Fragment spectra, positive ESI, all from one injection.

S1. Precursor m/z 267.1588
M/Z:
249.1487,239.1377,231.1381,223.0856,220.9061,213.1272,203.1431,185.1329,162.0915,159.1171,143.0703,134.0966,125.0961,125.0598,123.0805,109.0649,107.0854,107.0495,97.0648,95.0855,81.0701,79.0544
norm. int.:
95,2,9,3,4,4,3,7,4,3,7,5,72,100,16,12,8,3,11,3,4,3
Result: Level 3: related to the [M+H]+ ion of 7-oxabicyclo[4.1.0]hept-3-ylmethyl7-oxabicyclo[4.1.0]heptane-3-carboxylate, O=C(OCC1CCC2OC2C1)C1CCC2OC2C1, with +CH2 (+14.0157 Da). So [M+H]+ of C15H22O4. Treat the relationship as a lead only. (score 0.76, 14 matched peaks). Retention time: 455 s.
Annotated peaks: 249.1487: C15H21O3+ (H2O lost); 231.1381: C15H19O2+ (2 H2O lost); 213.1272: C15H17O+ (3 H2O lost); 203.1431: C14H19O+ (CH2O2 + H2O lost); 185.1329: C14H17+ (CH6O4 lost); 143.0703: C7H11O3+; 125.0961: C8H13O+; 125.0598: C7H9O2+; 123.0805: C8H11O+; 109.0649: C7H9O+; 107.0854: C8H11+; 107.0495: C7H7O+; 97.0648: C6H9O+; 95.0855: C7H11+; 81.0701: C6H9+; 79.0544: C6H7+

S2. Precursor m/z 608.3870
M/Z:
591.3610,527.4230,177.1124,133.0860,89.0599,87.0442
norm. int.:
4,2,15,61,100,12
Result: Tentative: HO-PEG13-OH (C26H54O14, [M+NH4]+), OCCOCCOCCOCCOCCOCCOCCOCCOCCOCCOCCOCCOCCO, or a close isomer. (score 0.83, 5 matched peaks). Retention time: 458 s.
Annotated peaks: 177.1124: C8H17O4+; 133.0860: C6H13O3+; 89.0599: C4H9O2+; 87.0442: C4H7O2+

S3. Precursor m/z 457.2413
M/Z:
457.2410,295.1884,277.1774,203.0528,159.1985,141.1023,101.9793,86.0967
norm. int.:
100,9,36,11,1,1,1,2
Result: Ion C21H38NaO9+, likely [M+Na]+ of C21H38O9; structure open. Confidence 0.99. Retention time: 470 s.
Annotated peaks: 457.2410: C21H38NaO9+ (precursor); 295.1884: C15H28NaO4+; 277.1774: C15H26NaO3+; 203.0528: C6H12NaO6+

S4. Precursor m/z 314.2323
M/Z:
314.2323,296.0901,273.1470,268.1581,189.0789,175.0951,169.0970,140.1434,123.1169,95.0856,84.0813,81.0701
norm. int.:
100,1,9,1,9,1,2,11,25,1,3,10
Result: The ion is C17H32NO4+. Confidence 0.97. Retention time: 477 s.
Annotated peaks: 314.2323: C17H32NO4+ (precursor); 140.1434: C9H18N+; 123.1169: C9H15+; 95.0856: C7H11+; 84.0813: C5H10N+; 81.0701: C6H9+

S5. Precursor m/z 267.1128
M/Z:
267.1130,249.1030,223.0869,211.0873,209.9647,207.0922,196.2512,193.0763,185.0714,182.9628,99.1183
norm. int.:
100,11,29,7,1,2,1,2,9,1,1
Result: Ion C16H15N2O2+, likely [M+H]+ of C16H14N2O2; structure open. Confidence 0.96. Retention time: 481 s.
Structure candidates for C16H14N2O2 [M+H]+, most likely first: O=CCCCC(=O)c1nccc2c1[nH]c1ccccc12 (in silico) 0.11; CC(=O)CCC(=O)c1nccc2c1[nH]c1ccccc12 (in silico) 0.05; other 0.84
Annotated peaks: 267.1130: C16H15N2O2+ (precursor); 249.1030: C16H13N2O+ (H2O lost); 223.0869: C14H11N2O+ (C2H4O lost); 211.0873: C13H11N2O+ (C3H4O lost); 207.0922: C14H11N2+ (C2H4O2 lost); 193.0763: C13H9N2+ (C3H6O2 lost); 185.0714: C11H9N2O+ (C5H6O lost)

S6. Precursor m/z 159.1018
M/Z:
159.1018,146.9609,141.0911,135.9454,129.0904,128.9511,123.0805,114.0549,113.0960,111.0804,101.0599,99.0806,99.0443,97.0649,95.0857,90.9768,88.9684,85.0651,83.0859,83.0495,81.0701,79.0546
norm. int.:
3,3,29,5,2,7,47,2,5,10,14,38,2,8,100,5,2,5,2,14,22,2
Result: Ion C8H15O3+, likely [M+H]+ of C8H14O3; structure open. Confidence 0.75. Retention time: 482 s.
Annotated peaks: 159.1018: C8H15O3+ (precursor); 141.0911: C8H13O2+ (H2O lost); 123.0805: C8H11O+ (2 H2O lost); 113.0960: C7H13O+ (CH2O2 lost); 111.0804: C7H11O+ (CH4O2 lost); 101.0599: C5H9O2+ (C3H6O lost); 99.0806: C6H11O+ (C2H4O2 lost); 97.0649: C6H9O+ (C2H6O2 lost); 95.0857: C7H11+ (CH2O2 + H2O lost); 85.0651: C5H9O+ (C3H6O2 lost); 83.0495: C5H7O+ (C3H8O2 lost); 81.0701: C6H9+ (C2H6O3 lost)

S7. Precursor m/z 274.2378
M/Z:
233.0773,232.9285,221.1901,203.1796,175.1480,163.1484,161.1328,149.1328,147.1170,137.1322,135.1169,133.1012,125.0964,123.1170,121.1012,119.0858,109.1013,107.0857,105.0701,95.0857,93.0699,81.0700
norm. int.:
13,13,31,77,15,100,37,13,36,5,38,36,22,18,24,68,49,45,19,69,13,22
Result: Ion C15H32NO3+, likely [M+NH4]+ of C15H28O3; structure open. Confidence 0.78. Retention time: 488 s.
Annotated peaks: 221.1901: C15H25O+ (2 H2O + NH3 lost); 203.1796: C15H23+ (H9NO3 lost); 175.1480: C13H19+ (C2H13NO3 lost); 163.1484: C12H19+; 161.1328: C12H17+; 149.1328: C11H17+; 147.1170: C11H15+; 137.1322: C10H17+; 135.1169: C10H15+; 133.1012: C10H13+; 125.0964: C8H13O+; 123.1170: C9H15+; 121.1012: C9H13+; 119.0858: C9H11+; 109.1013: C8H13+; 107.0857: C8H11+; 105.0701: C8H9+; 95.0857: C7H11+; 93.0699: C7H9+; 81.0700: C6H9+

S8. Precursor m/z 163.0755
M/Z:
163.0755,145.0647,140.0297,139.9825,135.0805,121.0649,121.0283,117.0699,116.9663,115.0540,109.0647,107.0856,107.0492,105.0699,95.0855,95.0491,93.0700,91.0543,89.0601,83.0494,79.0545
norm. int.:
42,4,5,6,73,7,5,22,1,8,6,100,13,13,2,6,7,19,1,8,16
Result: The ion is C10H11O2+. Confidence 1.00. Retention time: 493 s.
Annotated peaks: 163.0755: C10H11O2+ (precursor); 145.0647: C10H9O+ (H2O lost); 135.0805: C9H11O+ (CO lost); 121.0649: C8H9O+ (C2H2O lost); 121.0283: C7H5O2+ (C3H6 lost); 117.0699: C9H9+ (CH2O2 lost); 115.0540: C9H7+ (CH4O2 lost); 109.0647: C7H9O+ (C3H2O lost); 107.0856: C8H11+ (C2O2 lost); 107.0492: C7H7O+ (C3H4O lost); 105.0699: C8H9+ (C2H2O2 lost); 95.0491: C6H7O+ (C4H4O lost); 93.0700: C7H9+ (C3H2O2 lost); 91.0543: C7H7+ (C3H4O2 lost); 83.0494: C5H7O+ (C5H4O lost); 79.0545: C6H7+ (C4H4O2 lost)

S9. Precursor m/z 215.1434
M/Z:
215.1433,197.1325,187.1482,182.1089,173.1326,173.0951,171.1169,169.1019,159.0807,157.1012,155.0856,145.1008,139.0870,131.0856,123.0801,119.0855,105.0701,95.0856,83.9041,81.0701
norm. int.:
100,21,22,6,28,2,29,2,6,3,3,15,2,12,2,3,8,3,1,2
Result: The ion is C15H19O+. Confidence 1.00. Retention time: 498 s.
Annotated peaks: 215.1433: C15H19O+ (precursor); 197.1325: C15H17+ (H2O lost); 187.1482: C14H19+ (CO lost); 182.1089: C14H14+•; 173.1326: C13H17+ (C2H2O lost); 171.1169: C13H15+ (C2H4O lost); 169.1019: C13H13+ (C2H6O lost); 159.0807: C11H11O+ (C4H8 lost); 157.1012: C12H13+ (C3H6O lost); 155.0856: C12H11+ (C3H8O lost); 145.1008: C11H13+ (C4H6O lost); 131.0856: C10H11+ (C5H8O lost); 123.0801: C8H11O+ (C7H8 lost); 119.0855: C9H11+ (C6H8O lost); 105.0701: C8H9+; 95.0856: C7H11+; 81.0701: C6H9+

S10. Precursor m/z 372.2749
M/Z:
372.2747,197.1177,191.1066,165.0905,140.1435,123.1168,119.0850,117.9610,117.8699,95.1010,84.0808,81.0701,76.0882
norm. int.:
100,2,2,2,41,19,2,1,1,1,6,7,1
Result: Ion C20H38NO5+, likely [M+H]+ of C20H37NO5; structure open. Class: Fatty Acyls. Confidence 0.95. Retention time: 503 s.
Structure candidates for C20H37NO5 [M+H]+, most likely first: COC(=O)CCCCC(O)CCCC(=O)OC1CC(C)(C)NC(C)(C)C1 (in silico) 0.10; COC(=O)CCCCCCC(O)CC(=O)OC1CC(C)(C)NC(C)(C)C1 (in silico) 0.04; other 0.86
Annotated peaks: 372.2747: C20H38NO5+ (precursor); 197.1177: C11H17O3+; 191.1066: C12H15O2+; 165.0905: C10H13O2+; 140.1435: C9H18N+; 123.1168: C9H15+; 119.0850: C9H11+; 84.0808: C5H10N+; 81.0701: C6H9+

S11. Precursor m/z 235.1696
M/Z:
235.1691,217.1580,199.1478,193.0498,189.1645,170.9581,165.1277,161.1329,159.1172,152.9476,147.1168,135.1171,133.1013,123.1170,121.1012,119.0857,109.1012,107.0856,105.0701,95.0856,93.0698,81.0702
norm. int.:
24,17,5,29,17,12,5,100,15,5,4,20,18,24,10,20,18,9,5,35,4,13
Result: The ion is C15H23O2+. Class: Prenol lipids. Confidence 1.00. Retention time: 506 s.
Structure candidates for C15H22O2 [M+H]+, most likely first: Valerenic acid, CC(=CC1CCC(C)C2CCC(C)=C12)C(=O)O 0.30; other 0.70
Annotated peaks: 235.1691: C15H23O2+ (precursor); 217.1580: C15H21O+ (H2O lost); 199.1478: C15H19+ (2 H2O lost); 189.1645: C14H21+ (CH2O2 lost); 165.1277: C11H17O+ (C4H6O lost); 161.1329: C12H17+ (C3H6O2 lost); 159.1172: C12H15+ (C3H8O2 lost); 135.1171: C10H15+; 133.1013: C10H13+; 123.1170: C9H15+; 121.1012: C9H13+; 119.0857: C9H11+; 109.1012: C8H13+; 107.0856: C8H11+; 105.0701: C8H9+; 95.0856: C7H11+; 81.0702: C6H9+

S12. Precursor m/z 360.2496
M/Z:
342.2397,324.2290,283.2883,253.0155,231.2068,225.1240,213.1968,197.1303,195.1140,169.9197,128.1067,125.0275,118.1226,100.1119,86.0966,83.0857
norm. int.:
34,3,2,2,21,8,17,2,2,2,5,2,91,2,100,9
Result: Ion C17H34N3O5+, likely [M+H]+ of C17H33N3O5; structure open. Confidence 0.99. Retention time: 508 s.
Annotated peaks: 342.2397: C17H32N3O4+ (H2O lost); 231.2068: C12H27N2O2+; 213.1968: C12H25N2O+; 128.1067: C7H14NO+; 118.1226: C6H16NO+; 86.0966: C5H12N+; 83.0857: C6H11+

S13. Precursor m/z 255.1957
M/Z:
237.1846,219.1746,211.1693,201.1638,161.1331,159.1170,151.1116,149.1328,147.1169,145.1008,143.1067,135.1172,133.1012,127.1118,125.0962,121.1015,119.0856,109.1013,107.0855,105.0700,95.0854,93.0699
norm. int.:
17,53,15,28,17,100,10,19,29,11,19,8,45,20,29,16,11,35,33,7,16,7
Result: The ion is C15H27O3+. Confidence 1.00. Retention time: 518 s.
Annotated peaks: 237.1846: C15H25O2+ (H2O lost); 219.1746: C15H23O+ (2 H2O lost); 211.1693: C13H23O2+ (C2H4O lost); 201.1638: C15H21+ (3 H2O lost); 161.1331: C12H17+ (C3H10O3 lost); 159.1170: C12H15+ (C3H12O3 lost); 151.1116: C10H15O+; 149.1328: C11H17+; 143.1067: C8H15O2+; 135.1172: C10H15+; 133.1012: C10H13+; 127.1118: C8H15O+; 125.0962: C8H13O+; 121.1015: C9H13+; 119.0856: C9H11+; 109.1013: C8H13+; 107.0855: C8H11+; 105.0700: C8H9+; 95.0854: C7H11+; 93.0699: C7H9+

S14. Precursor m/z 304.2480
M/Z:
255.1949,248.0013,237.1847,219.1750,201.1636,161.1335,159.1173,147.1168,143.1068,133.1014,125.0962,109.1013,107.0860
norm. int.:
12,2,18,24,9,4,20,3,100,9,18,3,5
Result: Ion formula probably C16H34NO4+. Confidence 0.69. Retention time: 519 s.
Annotated peaks: 255.1949: C15H27O3+ (CH7NO lost); 237.1847: C15H25O2+ (CH9NO2 lost); 219.1750: C15H23O+ (CH11NO3 lost); 201.1636: C15H21+; 161.1335: C12H17+; 159.1173: C12H15+; 143.1068: C8H15O2+; 133.1014: C10H13+; 125.0962: C8H13O+; 107.0860: C8H11+

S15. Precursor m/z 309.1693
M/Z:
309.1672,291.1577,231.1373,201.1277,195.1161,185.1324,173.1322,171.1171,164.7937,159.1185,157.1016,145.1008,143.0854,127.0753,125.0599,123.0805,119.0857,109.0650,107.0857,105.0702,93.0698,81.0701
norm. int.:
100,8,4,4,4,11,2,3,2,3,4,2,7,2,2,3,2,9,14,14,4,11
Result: No annotation. Retention time: 523 s.

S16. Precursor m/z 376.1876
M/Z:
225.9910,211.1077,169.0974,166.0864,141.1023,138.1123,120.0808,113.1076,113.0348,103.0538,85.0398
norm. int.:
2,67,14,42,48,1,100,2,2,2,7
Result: Ion C19H26N3O5+, likely [M+H]+ of C19H25N3O5; structure open. Confidence 0.98. Retention time: 529 s.
Structure candidates for C19H25N3O5 [M+H]+, most likely first: CC(C)CC1NC(=O)C(CC(=O)NC(Cc2ccccc2)C(=O)O)NC1=O (in silico) 0.22; other 0.78
Annotated peaks: 211.1077: C10H15N2O3+; 169.0974: C8H13N2O2+; 166.0864: C9H12NO2+; 141.1023: C7H13N2O+; 120.0808: C8H10N+; 85.0398: C3H5N2O+

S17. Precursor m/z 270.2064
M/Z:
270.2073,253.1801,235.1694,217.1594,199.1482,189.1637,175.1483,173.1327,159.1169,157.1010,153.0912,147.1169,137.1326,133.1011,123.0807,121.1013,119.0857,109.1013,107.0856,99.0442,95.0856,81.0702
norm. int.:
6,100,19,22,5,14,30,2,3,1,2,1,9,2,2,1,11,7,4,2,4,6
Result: Level 3: related to the [M+NH4]+ ion of Oxandrolone, CC12COC(=O)CC1CCC1C2CCC2(C)C1CCC2(C)O, with -C4H6 (-54.0470 Da). Likely C15H24O3, observed as [M+NH4]+. The scaffold is a hypothesis. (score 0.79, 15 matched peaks). Retention time: 531 s.
Annotated peaks: 270.2073: C15H28NO3+ (precursor); 253.1801: C15H25O3+ (NH3 lost); 235.1694: C15H23O2+ (H2O + NH3 lost); 217.1594: C15H21O+ (2 H2O + NH3 lost); 199.1482: C15H19+ (H9NO3 lost); 175.1483: C13H19+ (C2H9NO3 lost); 159.1169: C12H15+; 133.1011: C10H13+; 121.1013: C9H13+; 119.0857: C9H11+; 109.1013: C8H13+; 107.0856: C8H11+; 95.0856: C7H11+; 81.0702: C6H9+

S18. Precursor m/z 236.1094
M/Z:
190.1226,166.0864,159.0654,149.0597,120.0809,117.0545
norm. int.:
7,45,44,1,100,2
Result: No annotation. Retention time: 531 s.

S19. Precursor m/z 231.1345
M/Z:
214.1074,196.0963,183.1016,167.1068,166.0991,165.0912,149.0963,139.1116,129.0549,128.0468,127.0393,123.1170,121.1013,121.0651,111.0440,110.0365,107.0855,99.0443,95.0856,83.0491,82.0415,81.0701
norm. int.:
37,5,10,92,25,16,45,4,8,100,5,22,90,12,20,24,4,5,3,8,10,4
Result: Ion C10H19N2O4+, likely [M+NH4]+ of C10H15NO4; structure open. Confidence 0.95. Retention time: 536 s.
Annotated peaks: 214.1074: C10H16NO4+ (NH3 lost); 196.0963: C10H14NO3+ (H2O + NH3 lost); 129.0549: C6H9O3+; 127.0393: C6H7O3+; 123.1170: C9H15+; 121.1013: C9H13+; 121.0651: C8H9O+; 111.0440: C6H7O2+; 110.0365: C6H6O2+•; 99.0443: C5H7O2+; 83.0491: C5H7O+; 81.0701: C6H9+

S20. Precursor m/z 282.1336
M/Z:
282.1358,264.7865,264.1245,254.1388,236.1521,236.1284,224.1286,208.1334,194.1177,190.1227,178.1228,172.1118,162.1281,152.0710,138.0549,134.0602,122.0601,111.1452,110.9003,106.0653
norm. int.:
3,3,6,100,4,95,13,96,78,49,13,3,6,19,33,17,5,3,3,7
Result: Ion C14H20NO5+, likely [M+H]+ of C14H19NO5; structure open. Class: Carboxylic acids and derivatives. Confidence 0.96. Retention time: 538 s.
Annotated peaks: 282.1358: C14H20NO5+ (precursor); 264.1245: C14H18NO4+ (H2O lost); 254.1388: C13H20NO4+ (CO lost); 236.1284: C13H18NO3+ (CH2O2 lost); 224.1286: C12H18NO3+ (C2H2O2 lost); 208.1334: C12H18NO2+ (C2H2O3 lost); 194.1177: C11H16NO2+ (C3H4O3 lost); 190.1227: C12H16NO+ (C2H4O4 lost); 178.1228: C11H16NO+; 162.1281: C11H16N+; 152.0710: C8H10NO2+; 138.0549: C7H8NO2+; 134.0602: C8H8NO+; 122.0601: C7H8NO+; 106.0653: C7H8N+

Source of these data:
Species: Fusarium culmorum
Acquired on: Q-Exactive
Preparation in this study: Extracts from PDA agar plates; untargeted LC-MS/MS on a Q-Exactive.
Treatment: monoculture
Medium: PDA agar
Study: Fusarium - Serratia Interaction
Tags: Fusarium, Serratia, Microbial Interaction, Non-targted Metabolomics
